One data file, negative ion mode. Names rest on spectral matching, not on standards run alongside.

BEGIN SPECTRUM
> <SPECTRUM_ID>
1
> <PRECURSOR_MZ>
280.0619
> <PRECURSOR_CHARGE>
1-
118.0300,"4" (C7H4NO-)
133.0297,"25" (C8H5O2-)
146.0249,"24"
147.0328,"24" (C8H5NO2-•)
206.0613,"2"
208.0561,"2"
208.0741,"2"
209.0609,"11" (C14H9O2- (loss of C2HNO2))
223.0634,"2"
224.0718,"6" (C14H10NO2- (loss of C2O2))
233.0481,"4"
234.0562,"61" (C15H8NO2- (loss of CH2O2))
235.0595,"3"
236.0719,"2"
252.0668,"85" (C15H10NO3- (loss of CO))
253.0704,"4"
278.0459,"2"
280.0617,"100" (precursor)
END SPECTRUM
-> Ion formula C16H10NO4-; adduct and structure open. Confidence 1.00. Collision energy 27.5.

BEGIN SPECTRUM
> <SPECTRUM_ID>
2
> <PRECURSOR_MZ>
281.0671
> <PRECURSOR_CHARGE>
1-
59.0139,"10" (C2H3O2-)
71.0139,"5" (C3H3O2-)
109.0296,"2"
119.0504,"3"
123.0453,"2"
133.0297,"30" (C8H5O2-)
134.0378,"9"
135.0454,"100" (C8H7O2-)
136.0485,"3"
137.0246,"2"
148.0535,"4"
149.0610,"15" (C9H9O2-)
150.0325,"4"
151.0403,"5" (C8H7O3-)
161.0247,"68" (C9H5O3-)
162.0280,"2"
177.0559,"24" (C10H9O3-)
179.0351,"95" (C9H7O4-)
180.0387,"3"
191.0352,"14" (C10H7O4- (loss of C3H6O3))
207.0664,"2"
221.0457,"32" (C11H9O5- (loss of C2H4O2))
281.0671,"32" (precursor)
END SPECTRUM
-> Ion formula C13H13O7-; adduct and structure open. Confidence 0.97. Collision energy 27.5.

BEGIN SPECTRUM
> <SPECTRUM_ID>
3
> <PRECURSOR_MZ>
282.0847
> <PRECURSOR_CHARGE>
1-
107.0364,"5" (C4H3N4-)
108.0205,"10" (C4H2N3O-)
126.0310,"4" (C4H4N3O2-)
133.0157,"32"
150.0422,"100" (C5H4N5O-)
282.0845,"27" (precursor)
END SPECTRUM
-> [M-H]-, C10H13N5O5, C1(O)C(O)C(CO)OC1n1cnc2c(O)nc(=N)[nH]c21, Guanosine [level 2]. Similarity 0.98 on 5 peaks. Collision energy 27.5.

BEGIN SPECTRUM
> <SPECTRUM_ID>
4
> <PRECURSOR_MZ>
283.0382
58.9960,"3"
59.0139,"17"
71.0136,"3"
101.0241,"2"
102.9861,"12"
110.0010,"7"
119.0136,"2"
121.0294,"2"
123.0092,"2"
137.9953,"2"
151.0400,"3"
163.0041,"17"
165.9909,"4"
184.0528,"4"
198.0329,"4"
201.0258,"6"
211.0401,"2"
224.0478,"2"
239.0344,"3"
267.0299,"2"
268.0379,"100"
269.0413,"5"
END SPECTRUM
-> No annotation. Collision energy 27.5.

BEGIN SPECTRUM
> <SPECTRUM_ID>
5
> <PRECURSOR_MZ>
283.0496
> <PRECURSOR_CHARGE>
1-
58.9961,"21" (C2H3S-)
59.0139,"10" (C2H3O2-)
71.0139,"11" (C3H3O2-)
73.0296,"3"
85.0298,"4"
87.0089,"12" (C3H3O3-)
89.0246,"4"
101.0245,"6" (C4H5O3-)
102.9861,"100" (C3H3O2S-)
113.0248,"5" (C5H5O3-)
161.0458,"6" (C6H9O5-)
249.0622,"5" (C9H13O8- (loss of H2S))
268.0378,"8"
283.0491,"15" (precursor)
END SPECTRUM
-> Ion C9H15O8S-, likely [M-H]- of C9H16O8S; structure open. Confidence 0.99. Collision energy 27.5.
Structure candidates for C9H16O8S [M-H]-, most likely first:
19% O=C(O)C(CS)OC1OC(CO)C(O)C(O)C1O (in silico)
4% O=C(O)C1(S)CC(O)C(O)C(C(O)C(O)CO)O1
77% something else

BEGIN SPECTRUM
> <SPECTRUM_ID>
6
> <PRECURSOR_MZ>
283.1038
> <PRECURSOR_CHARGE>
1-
55.0187,"2"
57.0346,"3"
59.0138,"100" (C2H3O2-)
71.0139,"42" (C3H3O2-)
72.9930,"4"
73.0296,"8" (C3H5O2-)
83.0139,"6" (C4H3O2-)
85.0296,"14" (C4H5O2-)
87.0088,"6" (C3H3O3-)
89.0245,"41" (C3H5O3-)
95.0140,"4"
99.0091,"3"
101.0245,"35" (C4H5O3-)
102.9860,"5"
110.0012,"3"
113.0246,"15" (C5H5O3-)
119.0351,"18" (C4H7O4-)
121.0508,"20" (C4H9O4-)
128.9683,"3"
129.0196,"2"
131.0356,"2"
143.0353,"2"
151.0401,"8" (C8H7O3-)
155.0197,"2"
157.0356,"2"
161.0458,"17" (C6H9O5-)
163.0040,"7"
165.9906,"3"
179.0566,"9" (C6H11O6-)
198.0333,"2"
223.0820,"9" (C8H15O7- (loss of C2H4O2))
239.0368,"3"
268.0381,"52"
269.0410,"2"
283.1037,"29" (precursor)
END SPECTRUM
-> Ion C10H19O9-, likely [M-H]- of C10H20O9; structure open. Confidence 0.96. Collision energy 27.5.
Structure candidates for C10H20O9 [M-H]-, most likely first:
15% 1-o-beta-d-mannopyranosyl-d-erythritol, OCC(O)C(O)COC1OC(CO)C(O)C(O)C1O
5% OCC(O)C(CO)OC1OC(CO)C(O)C(O)C1O
4% OCC1OC(OCC(O)(CO)CO)C(O)C(O)C1O
3% OCC(O)C(O)COC1(CO)OC(CO)C(O)C1O
73% something else

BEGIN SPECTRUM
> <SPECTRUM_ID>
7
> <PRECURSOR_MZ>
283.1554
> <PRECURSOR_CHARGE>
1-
59.0139,"6" (C2H3O2-)
71.0503,"23" (C4H7O-)
97.0296,"7" (C5H5O2-)
115.0402,"100" (C5H7O3-)
163.0038,"5"
167.1080,"3"
185.1184,"7" (C10H17O3- (loss of C5H6O2))
255.0299,"17"
268.0379,"33"
269.0419,"3"
END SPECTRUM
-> Ion formula C15H23O5-; adduct and structure open. Confidence 0.94. Collision energy 27.5.

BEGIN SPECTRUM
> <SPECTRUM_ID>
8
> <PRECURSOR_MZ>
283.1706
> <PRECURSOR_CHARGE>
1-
107.0504,"100" (C7H7O-)
108.0537,"2"
163.1130,"94" (C11H15O-)
164.1163,"3"
283.1704,"85" (precursor)
END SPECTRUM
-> Ion C19H23O2-, likely [M-H]- of C19H24O2; structure open. Likely class: Benzene and substituted derivatives. Confidence 0.99. Collision energy 27.5.
Structure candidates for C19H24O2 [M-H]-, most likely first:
47% Cc1ccc(O)c(Cc2cc(C)cc(C(C)(C)C)c2O)c1
53% something else

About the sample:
Study organism: Clematis chinensis
Instrument: Q Exactive
Title: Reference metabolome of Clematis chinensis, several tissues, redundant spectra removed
